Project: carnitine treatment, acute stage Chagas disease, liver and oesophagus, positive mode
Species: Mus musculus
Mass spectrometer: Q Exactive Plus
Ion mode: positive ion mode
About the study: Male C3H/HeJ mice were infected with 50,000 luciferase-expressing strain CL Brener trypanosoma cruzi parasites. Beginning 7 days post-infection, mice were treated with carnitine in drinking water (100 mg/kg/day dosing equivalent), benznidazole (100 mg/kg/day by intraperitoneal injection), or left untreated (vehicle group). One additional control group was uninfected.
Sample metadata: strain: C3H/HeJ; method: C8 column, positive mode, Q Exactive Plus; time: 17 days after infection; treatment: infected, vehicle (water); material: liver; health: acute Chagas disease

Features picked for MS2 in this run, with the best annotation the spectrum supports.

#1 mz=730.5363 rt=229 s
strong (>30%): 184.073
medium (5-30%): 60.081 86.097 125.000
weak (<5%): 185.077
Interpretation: phosphatidylcholine; PC 32:2; C40H76NO8P; [M+H]+. Sum composition; the individual chains are not resolved.
Assigned peaks: 60.081 = C3H10N+; 86.097 = C5H12N+; 125.000 = C2H6O4P+; 184.073 = C5H15NO4P+

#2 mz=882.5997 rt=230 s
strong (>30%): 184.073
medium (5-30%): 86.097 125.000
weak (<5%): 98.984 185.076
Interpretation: Fragments are those of a phosphatidylcholine. Mass fits PC 44:10, C52H84NO8P, as [M+H]+.
Assigned peaks: 86.097 = C5H12N+; 98.984 = H4O4P+; 125.000 = C2H6O4P+; 184.073 = C5H15NO4P+

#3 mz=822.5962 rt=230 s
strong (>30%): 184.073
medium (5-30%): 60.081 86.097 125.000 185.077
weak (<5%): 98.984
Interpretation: Composition C47H85NO8P+; not identified further. Class: Glycerophospholipids.
Assigned peaks: 60.081 = C3H10N+; 86.097 = C5H12N+; 98.984 = H4O4P+; 125.000 = C2H6O4P+; 184.073 = C5H15NO4P+

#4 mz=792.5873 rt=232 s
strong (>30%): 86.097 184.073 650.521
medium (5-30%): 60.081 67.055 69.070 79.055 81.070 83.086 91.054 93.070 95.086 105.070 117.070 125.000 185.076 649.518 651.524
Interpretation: [M+H]+ of PC O-38:6, C46H82NO7P (rule-based lipid annotation). Sum composition; the individual chains are not resolved.
Assigned peaks: 60.081 = C3H10N+; 67.055 = C5H7+; 69.070 = C5H9+; 79.055 = C6H7+; 81.070 = C6H9+; 83.086 = C6H11+; 86.097 = C5H12N+; 91.054 = C7H7+; 93.070 = C7H9+; 95.086 = C7H11+; 105.070 = C8H9+; 117.070 = C9H9+; 125.000 = C2H6O4P+; 184.073 = C5H15NO4P+

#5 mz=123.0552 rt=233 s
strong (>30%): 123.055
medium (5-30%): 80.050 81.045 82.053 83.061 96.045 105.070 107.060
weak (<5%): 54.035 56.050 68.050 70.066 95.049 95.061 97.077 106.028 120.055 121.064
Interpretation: Ion C6H7N2O+, likely [M+H]+ of C6H6N2O; structure open. Class: Pyridines and derivatives.
Chance of each structure for C6H6N2O [M+H]+: Nicotinamide, NC(=O)c1cccnc1, p=0.48; Isonicotinamide, NC(=O)c1ccncc1, p=0.10; none of these, p=0.42
Assigned peaks: 54.035 = C3H4N+ (loss of C3H3NO); 56.050 = C3H6N+ (loss of C3HNO); 68.050 = C4H6N+ (loss of C2HNO); 80.050 = C5H6N+ (loss of HNCO); 81.045 = C4H5N2+ (loss of C2H2O); 95.061 = C5H7N2+ (loss of CO); 96.045 = C5H6NO+ (loss of HCN); 106.028 = C6H4NO+ (loss of NH3); 123.055 = precursor
